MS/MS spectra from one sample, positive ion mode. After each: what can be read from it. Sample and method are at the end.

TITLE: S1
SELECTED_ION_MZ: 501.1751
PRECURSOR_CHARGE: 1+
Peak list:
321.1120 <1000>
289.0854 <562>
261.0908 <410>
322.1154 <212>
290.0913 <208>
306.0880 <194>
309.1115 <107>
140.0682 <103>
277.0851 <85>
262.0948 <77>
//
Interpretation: Composition C26H29O10+; not identified further. Another ion of the same compound would help confirm this. Estimated probability 0.97. Retention time: 2.7 min.

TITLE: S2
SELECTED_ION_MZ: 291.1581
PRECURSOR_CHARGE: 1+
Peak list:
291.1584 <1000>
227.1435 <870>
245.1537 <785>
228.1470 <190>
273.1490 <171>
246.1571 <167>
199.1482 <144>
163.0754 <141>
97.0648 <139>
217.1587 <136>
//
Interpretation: C17H23O4+; most likely C17H22O4 as [M+H]+. No structure assigned. Estimated probability 0.92. Retention time: 2.7 min.

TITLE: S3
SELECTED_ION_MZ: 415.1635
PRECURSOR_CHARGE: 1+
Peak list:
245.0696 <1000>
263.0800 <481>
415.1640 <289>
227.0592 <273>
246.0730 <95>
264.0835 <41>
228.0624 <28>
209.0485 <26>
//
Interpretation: No annotation. Retention time: 2.7 min.

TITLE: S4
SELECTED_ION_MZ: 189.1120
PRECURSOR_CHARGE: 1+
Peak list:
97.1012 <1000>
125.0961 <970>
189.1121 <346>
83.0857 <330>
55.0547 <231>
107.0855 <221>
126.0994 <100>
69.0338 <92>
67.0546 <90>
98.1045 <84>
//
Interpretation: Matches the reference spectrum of Azelaic acid. Formula C9H16O4, ion [M+H]+, structure O=C(O)CCCCCCCC(=O)O. Compound class: Lipids and lipid-like molecules > Fatty Acyls. Retention time: 2.7 min.

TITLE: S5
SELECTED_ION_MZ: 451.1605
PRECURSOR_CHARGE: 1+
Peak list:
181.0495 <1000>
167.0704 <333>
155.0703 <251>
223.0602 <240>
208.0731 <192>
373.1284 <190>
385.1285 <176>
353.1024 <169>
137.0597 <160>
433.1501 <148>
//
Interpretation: Main product ions: 181.0495 C9H9O4+, 167.0704 C9H11O3+. C22H27O10+; most likely C22H26O10 as [M+H]+. No structure assigned. Estimated probability 0.94. Retention time: 2.7 min.

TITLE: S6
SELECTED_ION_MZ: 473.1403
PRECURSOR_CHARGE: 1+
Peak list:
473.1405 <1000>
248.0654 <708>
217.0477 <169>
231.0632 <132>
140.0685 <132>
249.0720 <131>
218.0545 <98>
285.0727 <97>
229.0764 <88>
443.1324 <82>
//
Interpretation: Composition C22H26NaO10+; not identified further. Estimated probability 0.99. Retention time: 2.7 min.

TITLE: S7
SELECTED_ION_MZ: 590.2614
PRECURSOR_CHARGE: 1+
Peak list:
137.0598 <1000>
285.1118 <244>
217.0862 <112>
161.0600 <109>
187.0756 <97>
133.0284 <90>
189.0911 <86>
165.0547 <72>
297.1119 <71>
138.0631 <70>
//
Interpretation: C30H40NO11+; most likely C30H36O11 as [M+NH4]+. No structure assigned. Estimated probability 0.98. Retention time: 2.8 min.

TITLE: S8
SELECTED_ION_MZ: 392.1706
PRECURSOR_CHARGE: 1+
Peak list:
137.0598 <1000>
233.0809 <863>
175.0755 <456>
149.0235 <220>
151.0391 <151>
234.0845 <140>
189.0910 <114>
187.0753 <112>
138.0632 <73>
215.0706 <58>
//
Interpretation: Assigned ions: 233.0809 C13H13O4+, 137.0598 C8H9O2+. C20H26NO7+; most likely C20H22O7 as [M+NH4]+. No structure assigned. Estimated probability 0.98. Retention time: 2.8 min.
Possible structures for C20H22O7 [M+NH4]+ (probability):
Nortrachelogenin, COc1cc(CC2COC(=O)C2(O)Cc2ccc(O)c(OC)c2)ccc1O, p=0.28
Hydroxymatairesinol, COc1cc(CC2C(=O)OCC2C(O)c2ccc(O)c(OC)c2)ccc1O, p=0.10
none of these, p=0.62

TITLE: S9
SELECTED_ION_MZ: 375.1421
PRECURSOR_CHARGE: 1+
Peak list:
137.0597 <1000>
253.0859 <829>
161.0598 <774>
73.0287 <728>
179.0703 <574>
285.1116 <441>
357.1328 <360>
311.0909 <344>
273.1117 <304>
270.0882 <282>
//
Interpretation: Composition C20H23O7+; not identified further. Estimated probability 0.98. Retention time: 2.8 min.
Possible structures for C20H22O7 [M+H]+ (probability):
COc1cc(C2Oc3c(OC)cc(C(=O)CCO)cc3C2CO)ccc1O, p=0.18
COc1cc(C2Oc3cc(C=CCO)cc(OC)c3OC2CO)ccc1O, p=0.03
none of these, p=0.79

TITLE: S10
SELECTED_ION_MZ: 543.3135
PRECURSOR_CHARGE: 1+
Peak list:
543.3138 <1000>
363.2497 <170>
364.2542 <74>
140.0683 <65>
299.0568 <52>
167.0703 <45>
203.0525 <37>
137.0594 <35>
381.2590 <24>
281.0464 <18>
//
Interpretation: C26H48NaO10+; most likely C26H48O10 as [M+Na]+. No structure assigned. Estimated probability 0.93. Retention time: 2.8 min.

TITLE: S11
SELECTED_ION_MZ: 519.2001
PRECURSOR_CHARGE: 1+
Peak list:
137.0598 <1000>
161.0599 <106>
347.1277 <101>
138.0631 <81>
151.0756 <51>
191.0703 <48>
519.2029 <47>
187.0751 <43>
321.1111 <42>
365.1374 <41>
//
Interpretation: Composition C30H31O8+; not identified further. Estimated probability 0.99. Retention time: 2.8 min.

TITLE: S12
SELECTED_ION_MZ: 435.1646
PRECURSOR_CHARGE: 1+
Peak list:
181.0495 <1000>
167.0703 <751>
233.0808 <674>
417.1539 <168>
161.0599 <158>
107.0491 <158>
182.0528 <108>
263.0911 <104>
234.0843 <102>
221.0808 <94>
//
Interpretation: C22H27O9+; most likely C22H26O9 as [M+H]+. No structure assigned. Class: Furanoid lignans. Estimated probability 0.97. Retention time: 2.8 min.
Possible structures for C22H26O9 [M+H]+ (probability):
Ciwujiatone, COc1cc(C(=O)C2COC(c3cc(OC)c(O)c(OC)c3)C2CO)cc(OC)c1O, p=0.45
COc1cc(C2OCC3C2COC3(O)c2cc(OC)c(O)c(OC)c2)cc(OC)c1O (in silico), p=0.03
none of these, p=0.52

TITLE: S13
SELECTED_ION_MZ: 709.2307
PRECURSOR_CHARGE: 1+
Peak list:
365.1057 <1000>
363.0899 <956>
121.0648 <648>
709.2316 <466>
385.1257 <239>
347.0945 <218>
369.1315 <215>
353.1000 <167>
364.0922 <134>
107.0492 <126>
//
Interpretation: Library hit: Excelside b; C31H42O17; [M+Na]+; C(OC1OC(CO)C(O)C(O)C1O)C1OC(OC2OC=C(C(=O)OC)C(CC(=O)OCCc3ccc(O)cc3)C2=CC)C(O)C(O)C1O. Regioisomers cannot be ruled out by MS2. Compound class: Lipids and lipid-like molecules > Prenol lipids. Retention time: 2.8 min.

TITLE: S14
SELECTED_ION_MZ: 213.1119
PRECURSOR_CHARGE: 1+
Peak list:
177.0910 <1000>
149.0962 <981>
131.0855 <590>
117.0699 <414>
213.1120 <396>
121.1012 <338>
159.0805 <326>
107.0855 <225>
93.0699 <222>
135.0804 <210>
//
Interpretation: Assigned ions: 177.0910 C11H13O2+, 149.0962 C10H13O+, 131.0855 C10H11+, 117.0699 C9H9+. Composition C11H17O4+; not identified further. Estimated probability 1.00. Retention time: 2.8 min.

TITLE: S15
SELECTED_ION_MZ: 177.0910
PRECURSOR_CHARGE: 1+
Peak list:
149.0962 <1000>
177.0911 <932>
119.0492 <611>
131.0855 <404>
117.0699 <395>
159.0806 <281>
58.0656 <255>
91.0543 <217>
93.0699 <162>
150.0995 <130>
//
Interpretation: Composition C11H13O2+; not identified further. Estimated probability 1.00. May be an in-source fragment of S14. Retention time: 2.8 min.

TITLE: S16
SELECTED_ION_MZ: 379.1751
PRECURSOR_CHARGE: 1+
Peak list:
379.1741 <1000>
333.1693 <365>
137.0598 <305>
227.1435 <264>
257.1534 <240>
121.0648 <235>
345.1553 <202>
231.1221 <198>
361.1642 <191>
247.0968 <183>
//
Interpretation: C20H27O7+; most likely C20H26O7 as [M+H]+. No structure assigned. Estimated probability 0.92. Retention time: 2.8 min.

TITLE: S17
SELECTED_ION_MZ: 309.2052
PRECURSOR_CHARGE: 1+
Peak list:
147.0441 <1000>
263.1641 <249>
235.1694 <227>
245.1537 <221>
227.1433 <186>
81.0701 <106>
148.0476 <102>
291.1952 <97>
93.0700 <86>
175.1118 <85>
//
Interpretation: Composition C18H29O4+; not identified further. Estimated probability 1.00. Retention time: 2.9 min.

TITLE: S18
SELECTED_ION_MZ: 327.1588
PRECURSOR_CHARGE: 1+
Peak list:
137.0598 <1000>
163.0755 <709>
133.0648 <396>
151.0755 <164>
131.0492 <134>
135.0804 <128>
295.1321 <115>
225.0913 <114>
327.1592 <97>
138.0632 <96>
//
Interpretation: Fragment formulas: 163.0755 C10H11O2+, 137.0598 C8H9O2+, 133.0648 C9H9O+. Composition C20H23O4+; not identified further. Estimated probability 1.00. Retention time: 2.9 min.

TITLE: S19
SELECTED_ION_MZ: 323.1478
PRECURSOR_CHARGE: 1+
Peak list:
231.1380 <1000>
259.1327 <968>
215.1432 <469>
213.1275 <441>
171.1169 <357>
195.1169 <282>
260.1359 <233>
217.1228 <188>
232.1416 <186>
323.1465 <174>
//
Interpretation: Assigned ions: 259.1327 C16H19O3+, 231.1380 C15H19O2+. C17H23O6+; most likely C17H22O6 as [M+H]+. No structure assigned. Estimated probability 0.94. Retention time: 2.9 min.

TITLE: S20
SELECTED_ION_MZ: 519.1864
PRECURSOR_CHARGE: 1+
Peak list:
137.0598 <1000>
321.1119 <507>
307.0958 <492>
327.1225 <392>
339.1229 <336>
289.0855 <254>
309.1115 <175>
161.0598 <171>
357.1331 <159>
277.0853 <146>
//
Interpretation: Main product ions: 339.1229 C20H19O5+, 327.1225 C19H19O5+, 321.1119 C20H17O4+, 309.1115 C19H17O4+, 307.0958 C19H15O4+, 137.0598 C8H9O2+. Composition C26H31O11+; not identified further. Estimated probability 0.98. Retention time: 2.9 min.

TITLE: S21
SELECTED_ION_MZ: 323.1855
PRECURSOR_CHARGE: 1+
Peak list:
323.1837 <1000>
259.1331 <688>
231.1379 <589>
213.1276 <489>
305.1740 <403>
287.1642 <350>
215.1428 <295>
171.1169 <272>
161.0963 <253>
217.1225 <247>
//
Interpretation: C18H27O5+; most likely C18H26O5 as [M+H]+. No structure assigned. Estimated probability 0.93. Retention time: 2.9 min.

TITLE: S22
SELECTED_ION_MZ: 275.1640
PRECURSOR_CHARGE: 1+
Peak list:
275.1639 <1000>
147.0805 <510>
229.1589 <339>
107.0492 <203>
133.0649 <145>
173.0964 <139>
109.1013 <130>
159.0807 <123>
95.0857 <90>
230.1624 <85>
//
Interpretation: Composition C17H23O3+; not identified further. Class: Prenol lipids. Estimated probability 1.00. Retention time: 2.9 min.

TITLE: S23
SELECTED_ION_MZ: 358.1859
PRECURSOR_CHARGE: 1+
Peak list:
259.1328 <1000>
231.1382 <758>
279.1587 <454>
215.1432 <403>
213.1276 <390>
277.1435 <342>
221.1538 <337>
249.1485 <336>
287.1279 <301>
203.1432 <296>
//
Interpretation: C17H28NO7+; most likely C17H24O7 as [M+NH4]+. No structure assigned. Estimated probability 0.98. Retention time: 2.9 min.

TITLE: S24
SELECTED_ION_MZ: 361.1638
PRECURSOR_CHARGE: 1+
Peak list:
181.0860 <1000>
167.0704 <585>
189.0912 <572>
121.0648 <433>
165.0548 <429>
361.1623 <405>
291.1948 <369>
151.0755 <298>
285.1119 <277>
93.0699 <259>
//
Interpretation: Composition C20H25O6+; not identified further. Estimated probability 1.00. Retention time: 2.9 min.

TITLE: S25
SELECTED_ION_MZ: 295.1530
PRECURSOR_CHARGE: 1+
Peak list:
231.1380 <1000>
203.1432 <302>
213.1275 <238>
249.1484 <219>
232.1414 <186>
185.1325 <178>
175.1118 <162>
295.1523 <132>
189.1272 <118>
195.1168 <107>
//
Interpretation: Main product ions: 231.1380 C15H19O2+, 203.1432 C14H19O+. Formula only (level 4): ion C16H23O5+; adduct uncertain. Retention time: 3.0 min.

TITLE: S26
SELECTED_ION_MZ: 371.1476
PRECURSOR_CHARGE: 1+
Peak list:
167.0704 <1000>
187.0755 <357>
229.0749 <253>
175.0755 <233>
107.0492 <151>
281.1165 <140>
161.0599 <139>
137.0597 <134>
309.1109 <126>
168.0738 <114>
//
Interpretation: Best ion formula, uncertain: C21H23O6+. Estimated probability 0.88. Retention time: 3.0 min.

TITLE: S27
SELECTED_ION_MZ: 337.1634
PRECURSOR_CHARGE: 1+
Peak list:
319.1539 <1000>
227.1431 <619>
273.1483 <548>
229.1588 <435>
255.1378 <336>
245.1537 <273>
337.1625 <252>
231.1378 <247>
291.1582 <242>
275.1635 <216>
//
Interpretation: Assigned ions: 319.1539 C18H23O5+, 273.1483 C17H21O3+, 255.1378 C17H19O2+, 245.1537 C16H21O2+, 229.1588 C16H21O+, 227.1431 C16H19O+. C18H25O6+; most likely C18H24O6 as [M+H]+. No structure assigned. Estimated probability 0.93. Retention time: 3.0 min.

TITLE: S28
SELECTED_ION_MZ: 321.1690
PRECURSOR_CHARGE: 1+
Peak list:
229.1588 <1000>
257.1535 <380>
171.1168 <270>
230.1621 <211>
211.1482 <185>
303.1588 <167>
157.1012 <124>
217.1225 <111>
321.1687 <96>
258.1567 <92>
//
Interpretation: Main product ions: 257.1535 C17H21O2+, 229.1588 C16H21O+, 211.1482 C16H19+, 171.1168 C13H15+. Composition C18H25O5+; not identified further. Estimated probability 1.00. Retention time: 3.0 min.

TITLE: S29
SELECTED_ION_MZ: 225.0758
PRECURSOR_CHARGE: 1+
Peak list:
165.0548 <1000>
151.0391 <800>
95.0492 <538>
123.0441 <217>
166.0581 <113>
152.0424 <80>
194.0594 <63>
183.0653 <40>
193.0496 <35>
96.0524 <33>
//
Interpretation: Composition C11H13O5+; not identified further. Estimated probability 1.00. Retention time: 3.0 min.
Possible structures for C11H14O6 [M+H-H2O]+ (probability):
Elenolic acid, COC(=O)C1=COC(C)C(C=O)C1CC(=O)O, p=0.15
none of these, p=0.85

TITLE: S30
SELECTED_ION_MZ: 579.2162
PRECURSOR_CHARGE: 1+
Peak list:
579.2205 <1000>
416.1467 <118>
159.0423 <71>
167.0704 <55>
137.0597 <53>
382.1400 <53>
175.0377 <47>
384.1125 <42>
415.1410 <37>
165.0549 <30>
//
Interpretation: Not annotated. Retention time: 3.0 min.

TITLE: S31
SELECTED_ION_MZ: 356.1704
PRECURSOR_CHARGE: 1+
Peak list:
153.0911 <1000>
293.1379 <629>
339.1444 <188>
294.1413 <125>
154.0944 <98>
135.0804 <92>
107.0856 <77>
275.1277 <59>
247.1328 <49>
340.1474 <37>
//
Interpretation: C17H26NO7+; most likely C17H22O7 as [M+NH4]+. No structure assigned. Estimated probability 0.98. Retention time: 3.0 min.

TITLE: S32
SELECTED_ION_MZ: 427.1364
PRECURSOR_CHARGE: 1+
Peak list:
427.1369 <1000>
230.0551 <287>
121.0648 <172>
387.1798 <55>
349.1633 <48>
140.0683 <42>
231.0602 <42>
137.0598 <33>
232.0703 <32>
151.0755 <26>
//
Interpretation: Main product ions: 151.0755 C9H11O2+, 137.0598 C8H9O2+, 121.0648 C8H9O+. C21H24NaO8+; most likely C21H24O8 as [M+Na]+. No structure assigned. Estimated probability 0.94. Retention time: 3.0 min.

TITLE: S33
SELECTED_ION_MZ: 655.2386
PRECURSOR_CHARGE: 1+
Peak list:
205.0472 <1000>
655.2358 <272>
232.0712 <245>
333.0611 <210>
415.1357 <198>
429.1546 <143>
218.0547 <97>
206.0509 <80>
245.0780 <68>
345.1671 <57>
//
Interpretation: C32H40NaO13+; most likely C32H40O13 as [M+Na]+. No structure assigned. Estimated probability 0.96. Retention time: 3.0 min.
Possible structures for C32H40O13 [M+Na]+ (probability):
COc1cc(C(O)C(CO)Oc2c(OC)cc(C(O)C(CO)Oc3c(OC)cc(C=CCO)cc3OC)cc2OC)ccc1O (in silico), p=0.08
COc1cc(C(O)C(CO)Oc2c(OC)cc(C=CCO)cc2OC)ccc1OC(CO)C(O)c1cc(OC)c(O)c(OC)c1 (in silico), p=0.03
none of these, p=0.89

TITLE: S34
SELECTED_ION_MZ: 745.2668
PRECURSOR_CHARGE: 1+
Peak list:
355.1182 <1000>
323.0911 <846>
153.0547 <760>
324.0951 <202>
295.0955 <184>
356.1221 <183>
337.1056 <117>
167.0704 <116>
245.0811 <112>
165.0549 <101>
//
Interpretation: Composition C37H45O16+; not identified further. Estimated probability 0.97. Retention time: 3.0 min.

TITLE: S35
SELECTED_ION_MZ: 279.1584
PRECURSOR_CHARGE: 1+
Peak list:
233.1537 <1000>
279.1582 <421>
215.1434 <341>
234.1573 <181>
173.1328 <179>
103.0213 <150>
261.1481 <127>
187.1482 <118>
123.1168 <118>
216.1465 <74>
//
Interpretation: C16H23O4+; most likely C16H22O4 as [M+H]+. No structure assigned. Estimated probability 0.96. Retention time: 3.0 min.

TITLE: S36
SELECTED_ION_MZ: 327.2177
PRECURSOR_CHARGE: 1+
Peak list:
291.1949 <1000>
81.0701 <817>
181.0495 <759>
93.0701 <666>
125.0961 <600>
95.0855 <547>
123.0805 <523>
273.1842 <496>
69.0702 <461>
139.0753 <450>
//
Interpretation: Composition C18H31O5+; not identified further. Estimated probability 1.00. Retention time: 3.1 min.

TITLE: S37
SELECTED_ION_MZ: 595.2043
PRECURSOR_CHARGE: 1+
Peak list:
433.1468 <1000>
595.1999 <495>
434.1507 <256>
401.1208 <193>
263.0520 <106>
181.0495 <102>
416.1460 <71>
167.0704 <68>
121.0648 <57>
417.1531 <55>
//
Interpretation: Not annotated. Retention time: 3.1 min.

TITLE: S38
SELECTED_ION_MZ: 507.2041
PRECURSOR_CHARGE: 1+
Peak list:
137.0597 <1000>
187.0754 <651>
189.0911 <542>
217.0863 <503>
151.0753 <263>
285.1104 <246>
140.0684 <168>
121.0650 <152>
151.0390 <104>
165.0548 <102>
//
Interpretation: Not annotated. Retention time: 3.1 min.

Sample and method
Species: Mus musculus
Mass spectrometer: Q Exactive
Preparation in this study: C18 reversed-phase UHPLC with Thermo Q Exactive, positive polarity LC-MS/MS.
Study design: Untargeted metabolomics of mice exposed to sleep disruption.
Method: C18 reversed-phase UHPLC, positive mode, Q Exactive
Strain: C57BL/6N
Treatment: sleep disruption (group not specified)
Data set: ONR MouseStudy
